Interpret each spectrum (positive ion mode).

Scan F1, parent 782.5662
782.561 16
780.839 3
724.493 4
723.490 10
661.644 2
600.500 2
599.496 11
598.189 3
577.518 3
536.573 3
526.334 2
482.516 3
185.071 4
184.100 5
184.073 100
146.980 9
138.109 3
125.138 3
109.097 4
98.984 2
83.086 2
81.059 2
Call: The ion is C42H82NNaO8P+. Class: Glycerophospholipids. Confidence 0.97. tR 766 s.
Peak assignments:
- 723.490 C39H73NaO8P+ (C3H9N lost)
- 782.561 precursor

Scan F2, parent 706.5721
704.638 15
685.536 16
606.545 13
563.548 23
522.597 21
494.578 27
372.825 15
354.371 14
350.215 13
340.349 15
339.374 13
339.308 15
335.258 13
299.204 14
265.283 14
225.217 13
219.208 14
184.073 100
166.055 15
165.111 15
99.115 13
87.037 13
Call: ether phosphatidylcholine; PC O-31:0; C39H80NO7P; [M+H]+. tR 625 s.
Peak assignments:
- 165.111 C7H17O4+
- 335.258 C21H35O3+
- 354.371 C23H48NO+
- 522.597 C36H76N+
- 606.545 C38H72NO4+

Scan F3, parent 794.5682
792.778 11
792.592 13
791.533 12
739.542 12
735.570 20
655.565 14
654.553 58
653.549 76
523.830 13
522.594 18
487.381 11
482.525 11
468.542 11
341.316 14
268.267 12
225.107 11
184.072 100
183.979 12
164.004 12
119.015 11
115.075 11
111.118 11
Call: The ion is C45H81NO8P+. Class: Glycerophospholipids. Confidence 0.93. tR 636 s.
Peak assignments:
- 115.075 C6H11O2+
- 487.381 C31H51O4+
- 522.594 C36H76N+
- 653.549 C43H73O4+
- 655.565 C43H75O4+
- 735.570 C44H80O6P+ (CHNO2 lost)

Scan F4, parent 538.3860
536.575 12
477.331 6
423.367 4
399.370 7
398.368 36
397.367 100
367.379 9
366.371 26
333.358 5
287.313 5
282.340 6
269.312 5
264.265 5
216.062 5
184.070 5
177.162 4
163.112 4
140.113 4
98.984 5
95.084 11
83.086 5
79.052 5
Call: The ion is C27H57NO7P+. Class: Glycerophospholipids. Confidence 0.91. tR 538 s.
Peak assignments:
- 83.086 C6H11+
- 98.984 H4O4P+
- 163.112 C11H15O+
- 216.062 C5H15NO6P+
- 366.371 C24H48NO+
- 397.367 C25H49O3+
- 477.331 C25H50O6P+ (C2H7NO lost)

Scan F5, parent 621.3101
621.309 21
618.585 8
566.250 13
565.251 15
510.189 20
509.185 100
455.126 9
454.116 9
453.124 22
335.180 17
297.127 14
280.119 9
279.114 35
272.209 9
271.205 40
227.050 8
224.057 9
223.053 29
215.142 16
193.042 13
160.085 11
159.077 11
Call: Likely formula C33H50O7P2 ([M+H]+, ion C33H51O7P2+). Confidence 0.92. tR 584 s.
Peak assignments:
- 215.142 C15H19O+
- 271.205 C19H27O+
- 279.114 C15H20O3P+
- 297.127 C22H17O+
- 335.180 C26H23+
- 453.124 C21H27O7P2+
- 509.185 C25H35O7P2+
- 565.251 C29H43O7P2+ (C4H8 lost)
- 621.309 precursor

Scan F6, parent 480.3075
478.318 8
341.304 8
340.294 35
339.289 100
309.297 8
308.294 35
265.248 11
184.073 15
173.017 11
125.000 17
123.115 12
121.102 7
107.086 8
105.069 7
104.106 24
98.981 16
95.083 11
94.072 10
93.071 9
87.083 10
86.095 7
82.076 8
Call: The ion is C23H47NO7P+. Class: Glycerophospholipids. Confidence 1.00. tR 416 s.
Peak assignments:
- 93.071 C7H9+
- 104.106 C5H14NO+
- 105.069 C8H9+
- 107.086 C8H11+
- 121.102 C9H13+
- 125.000 C2H6O4P+
- 308.294 C20H38NO+
- 339.289 C21H39O3+
- 341.304 C21H41O3+

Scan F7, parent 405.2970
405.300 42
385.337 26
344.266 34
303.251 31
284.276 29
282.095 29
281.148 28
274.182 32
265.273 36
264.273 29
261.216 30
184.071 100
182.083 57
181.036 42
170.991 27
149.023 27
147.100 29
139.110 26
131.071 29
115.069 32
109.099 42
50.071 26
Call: Unknown. tR 542 s.

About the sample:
Source given for the study: Pseudomonas aeruginosa group
Acquired on: maXis
This injection: setting: pH 5; material: sputum culture in artificial CF medium
Study: WinCF pH Experiments
Keywords: cystic fibrosis
